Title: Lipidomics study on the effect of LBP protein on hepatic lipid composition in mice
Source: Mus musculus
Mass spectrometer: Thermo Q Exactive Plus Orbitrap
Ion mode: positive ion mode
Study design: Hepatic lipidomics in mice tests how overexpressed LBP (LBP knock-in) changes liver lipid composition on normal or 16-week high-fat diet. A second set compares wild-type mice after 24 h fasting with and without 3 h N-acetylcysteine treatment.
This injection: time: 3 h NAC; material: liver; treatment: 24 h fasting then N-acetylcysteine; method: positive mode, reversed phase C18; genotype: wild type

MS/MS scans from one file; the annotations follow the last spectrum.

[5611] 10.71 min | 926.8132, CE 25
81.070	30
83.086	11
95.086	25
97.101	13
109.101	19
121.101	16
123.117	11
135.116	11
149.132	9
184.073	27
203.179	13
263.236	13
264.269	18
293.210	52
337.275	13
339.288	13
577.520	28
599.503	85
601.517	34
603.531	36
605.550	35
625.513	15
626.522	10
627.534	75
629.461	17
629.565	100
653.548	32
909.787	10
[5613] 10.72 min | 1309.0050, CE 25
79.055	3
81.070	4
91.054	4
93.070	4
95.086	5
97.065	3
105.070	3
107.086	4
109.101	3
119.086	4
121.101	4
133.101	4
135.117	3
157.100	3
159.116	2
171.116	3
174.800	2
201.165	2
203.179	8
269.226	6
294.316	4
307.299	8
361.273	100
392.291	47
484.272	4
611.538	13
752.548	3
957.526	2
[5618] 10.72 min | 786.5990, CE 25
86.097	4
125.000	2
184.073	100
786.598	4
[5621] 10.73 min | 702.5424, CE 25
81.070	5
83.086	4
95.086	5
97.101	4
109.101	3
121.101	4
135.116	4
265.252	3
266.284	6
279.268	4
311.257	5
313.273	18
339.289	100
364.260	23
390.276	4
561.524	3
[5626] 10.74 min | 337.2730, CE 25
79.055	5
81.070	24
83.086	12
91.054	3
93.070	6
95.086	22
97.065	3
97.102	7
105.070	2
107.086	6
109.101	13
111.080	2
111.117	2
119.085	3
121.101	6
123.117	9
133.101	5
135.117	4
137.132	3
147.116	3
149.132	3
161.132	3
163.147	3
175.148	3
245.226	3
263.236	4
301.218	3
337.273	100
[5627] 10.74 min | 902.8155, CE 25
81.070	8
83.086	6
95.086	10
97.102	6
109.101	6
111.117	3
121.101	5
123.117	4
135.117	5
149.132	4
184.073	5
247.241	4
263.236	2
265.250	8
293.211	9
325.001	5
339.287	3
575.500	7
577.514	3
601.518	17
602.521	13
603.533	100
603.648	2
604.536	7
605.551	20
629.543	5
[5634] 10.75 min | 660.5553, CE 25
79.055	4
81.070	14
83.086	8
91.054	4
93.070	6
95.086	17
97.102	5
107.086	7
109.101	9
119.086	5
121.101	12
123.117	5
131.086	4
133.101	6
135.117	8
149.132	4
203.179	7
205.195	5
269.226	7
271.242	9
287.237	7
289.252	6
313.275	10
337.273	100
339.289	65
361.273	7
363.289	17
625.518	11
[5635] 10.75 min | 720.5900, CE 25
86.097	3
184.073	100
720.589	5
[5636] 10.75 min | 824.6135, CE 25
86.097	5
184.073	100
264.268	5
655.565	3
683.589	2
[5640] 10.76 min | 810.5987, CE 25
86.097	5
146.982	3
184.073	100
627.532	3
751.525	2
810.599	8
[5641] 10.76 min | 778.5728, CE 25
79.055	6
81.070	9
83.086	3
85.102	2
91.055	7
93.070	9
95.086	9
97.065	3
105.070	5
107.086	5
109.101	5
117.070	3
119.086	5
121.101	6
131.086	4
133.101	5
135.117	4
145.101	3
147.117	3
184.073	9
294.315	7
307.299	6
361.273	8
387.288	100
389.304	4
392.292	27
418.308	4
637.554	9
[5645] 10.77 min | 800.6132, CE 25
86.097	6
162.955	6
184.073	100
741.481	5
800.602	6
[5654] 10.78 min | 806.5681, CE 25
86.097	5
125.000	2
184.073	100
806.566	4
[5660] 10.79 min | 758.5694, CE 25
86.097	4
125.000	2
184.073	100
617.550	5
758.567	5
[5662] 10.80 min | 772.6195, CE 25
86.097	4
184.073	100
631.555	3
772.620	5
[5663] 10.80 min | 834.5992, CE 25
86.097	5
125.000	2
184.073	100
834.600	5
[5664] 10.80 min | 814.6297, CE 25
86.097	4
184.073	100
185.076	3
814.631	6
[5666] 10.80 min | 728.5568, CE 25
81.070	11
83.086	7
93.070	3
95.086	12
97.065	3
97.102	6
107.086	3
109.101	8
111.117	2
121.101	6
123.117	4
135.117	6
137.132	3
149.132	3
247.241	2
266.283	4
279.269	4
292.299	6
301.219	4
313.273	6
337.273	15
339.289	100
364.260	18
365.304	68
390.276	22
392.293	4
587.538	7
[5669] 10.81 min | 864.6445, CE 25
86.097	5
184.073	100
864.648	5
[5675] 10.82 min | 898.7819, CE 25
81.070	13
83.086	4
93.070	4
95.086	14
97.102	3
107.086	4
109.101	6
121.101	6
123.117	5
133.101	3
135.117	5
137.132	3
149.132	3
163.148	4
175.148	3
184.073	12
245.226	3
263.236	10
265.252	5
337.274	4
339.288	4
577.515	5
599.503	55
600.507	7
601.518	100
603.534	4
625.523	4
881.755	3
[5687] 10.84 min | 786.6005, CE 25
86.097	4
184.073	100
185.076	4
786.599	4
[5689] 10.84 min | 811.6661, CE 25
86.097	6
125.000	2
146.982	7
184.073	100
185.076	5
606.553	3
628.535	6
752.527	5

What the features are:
5611 (926.8132): [M+NH4]+ of TG 56:5, C59H104O6 (rule-based lipid annotation).
Assigned peaks: 81.070 = C6H9+; 83.086 = C6H11+; 95.086 = C7H11+; 97.101 = C7H13+; 109.101 = C8H13+; 121.101 = C9H13+; 123.117 = C9H15+; 135.116 = C10H15+; 149.132 = C11H17+; 203.179 = C15H23+; 264.269 = C18H34N+; 337.275 = C21H37O3+; 577.520 = C37H69O4+; 599.503 = C39H67O4+; 605.550 = C39H73O4+; 627.534 = C41H71O4+
5613 (1309.0050): No confident match or formula.
5618 (786.5990): The ion is C44H85NO8P+.
Assigned peaks: 86.097 = C5H12N+; 184.073 = C5H15NO4P+; 786.598 = precursor
5621 (702.5424): C39H77NO7P+; most likely C39H76NO7P as [M+H]+. No structure assigned.
Assigned peaks: 81.070 = C6H9+; 83.086 = C6H11+; 95.086 = C7H11+; 121.101 = C9H13+; 266.284 = C18H36N+; 311.257 = C19H35O3+; 313.273 = C19H37O3+; 339.289 = C21H39O3+; 364.260 = C18H39NO4P+; 390.276 = C20H41NO4P+
5626 (337.2730): The ion is C21H37O3+. Possibly formed in the source.
Assigned peaks: 79.055 = C6H7+; 81.070 = C6H9+; 83.086 = C6H11+; 91.054 = C7H7+; 93.070 = C7H9+; 95.086 = C7H11+; 97.065 = C6H9O+; 97.102 = C7H13+; 105.070 = C8H9+; 107.086 = C8H11+; 109.101 = C8H13+; 111.080 = C7H11O+; 111.117 = C8H15+; 119.085 = C9H11+; 121.101 = C9H13+; 123.117 = C9H15+; 133.101 = C10H13+; 135.117 = C10H15+; 137.132 = C10H17+; 147.116 = C11H15+ (loss of C10H22O3); 149.132 = C11H17+ (loss of C10H20O3); 161.132 = C12H17+ (loss of C9H20O3); 175.148 = C13H19+ (loss of C8H18O3); 245.226 = C18H29+ (loss of C3H8O3); 263.236 = C18H31O+ (loss of C3H6O2); 337.273 = precursor
5627 (902.8155): [M+NH4]+ of TG 54:3, C57H104O6 (rule-based lipid annotation).
Assigned peaks: 81.070 = C6H9+; 83.086 = C6H11+; 95.086 = C7H11+; 97.102 = C7H13+; 109.101 = C8H13+; 121.101 = C9H13+; 135.117 = C10H15+; 293.211 = C18H29O3+; 601.518 = C39H69O4+; 605.551 = C39H73O4+
5634 (660.5553): diacylglycerol; DG 38:5; C41H70O5; [M+NH4]+.
Assigned peaks: 79.055 = C6H7+; 81.070 = C6H9+; 83.086 = C6H11+; 91.054 = C7H7+; 93.070 = C7H9+; 95.086 = C7H11+; 97.102 = C7H13+; 107.086 = C8H11+; 109.101 = C8H13+; 119.086 = C9H11+; 121.101 = C9H13+; 123.117 = C9H15+; 133.101 = C10H13+; 135.117 = C10H15+; 149.132 = C11H17+; 203.179 = C15H23+; 205.195 = C15H25+; 269.226 = C20H29+; 271.242 = C20H31+; 287.237 = C20H31O+; 289.252 = C20H33O+; 313.275 = C19H37O3+; 337.273 = C21H37O3+; 339.289 = C21H39O3+; 361.273 = C23H37O3+; 363.289 = C23H39O3+; 625.518 = C41H69O4+ (loss of H2O + NH3)
5635 (720.5900): The ion is C40H83NO7P+.
Assigned peaks: 184.073 = C5H15NO4P+; 720.589 = precursor
5636 (824.6135): The ion is C47H87NO8P+.
Assigned peaks: 86.097 = C5H12N+; 184.073 = C5H15NO4P+; 264.268 = C18H34N+
5640 (810.5987): C46H85NO8P+; most likely C46H84NO8P as [M+H]+. No structure assigned. Class: Glycerophospholipids.
Assigned peaks: 86.097 = C5H12N+; 184.073 = C5H15NO4P+; 810.599 = precursor
5641 (778.5728): The ion is C45H81NO7P+.
Assigned peaks: 79.055 = C6H7+; 81.070 = C6H9+; 91.055 = C7H7+; 93.070 = C7H9+; 95.086 = C7H11+; 105.070 = C8H9+; 107.086 = C8H11+; 109.101 = C8H13+; 119.086 = C9H11+; 121.101 = C9H13+; 133.101 = C10H13+; 184.073 = C5H15NO4P+; 294.315 = C20H40N+; 307.299 = C21H39O+; 361.273 = C23H37O3+; 387.288 = C25H39O3+; 389.304 = C25H41O3+; 392.292 = C20H43NO4P+
5645 (800.6132): The ion is C45H87NO8P+.
Assigned peaks: 86.097 = C5H12N+; 184.073 = C5H15NO4P+
5654 (806.5681): Lipid PC 38:6 (C46H80NO8P, [M+H]+); chains and positions are not fixed.
Assigned peaks: 86.097 = C5H12N+; 184.073 = C5H15NO4P+; 806.566 = precursor
5660 (758.5694): Lipid PC 34:2 (C42H80NO8P, [M+H]+); chains and positions are not fixed.
Assigned peaks: 184.073 = C5H15NO4P+; 617.550 = C40H73O4+ (loss of C2H8NO4P); 758.567 = precursor
5662 (772.6195): Lipid PC O-36:2 (C44H86NO7P, [M+H]+); chains and positions are not fixed.
Assigned peaks: 184.073 = C5H15NO4P+; 772.620 = precursor
5663 (834.5992): C48H85NO8P+; most likely C48H84NO8P as [M+H]+. No structure assigned.
Assigned peaks: 86.097 = C5H12N+; 184.073 = C5H15NO4P+; 834.600 = precursor
5664 (814.6297): [M+H]+ of PC 38:2, C46H88NO8P (rule-based lipid annotation).
Assigned peaks: 184.073 = C5H15NO4P+; 814.631 = precursor
5666 (728.5568): C41H79NO7P+; most likely C41H78NO7P as [M+H]+. No structure assigned. Class: Glycerophospholipids.
Assigned peaks: 81.070 = C6H9+; 83.086 = C6H11+; 95.086 = C7H11+; 97.102 = C7H13+; 109.101 = C8H13+; 121.101 = C9H13+; 123.117 = C9H15+; 135.117 = C10H15+; 292.299 = C20H38N+; 337.273 = C21H37O3+; 339.289 = C21H39O3+; 364.260 = C22H36O4+•; 365.304 = C23H41O3+; 390.276 = C20H41NO4P+; 587.538 = C39H71O3+ (loss of C2H8NO4P)
5669 (864.6445): C50H91NO8P+; most likely C50H90NO8P as [M+H]+. No structure assigned.
Assigned peaks: 86.097 = C5H12N+; 184.073 = C5H15NO4P+; 864.648 = precursor
5675 (898.7819): Level 3: TG 54:5 | C57H100O6 | [M+NH4]+.
Assigned peaks: 81.070 = C6H9+; 83.086 = C6H11+; 95.086 = C7H11+; 109.101 = C8H13+; 121.101 = C9H13+; 123.117 = C9H15+; 135.117 = C10H15+; 263.236 = C18H31O+; 337.274 = C21H37O3+; 599.503 = C39H67O4+; 601.518 = C39H69O4+; 603.534 = C39H71O4+
5687 (786.6005): The ion is C44H85NO8P+. Class: Glycerophospholipids.
Assigned peaks: 184.073 = C5H15NO4P+; 786.599 = precursor
5689 (811.6661): Lipid SM 42:3;O2 (C47H91N2O6P, [M+H]+); chains and positions are not fixed.
Assigned peaks: 86.097 = C5H12N+; 184.073 = C5H15NO4P+
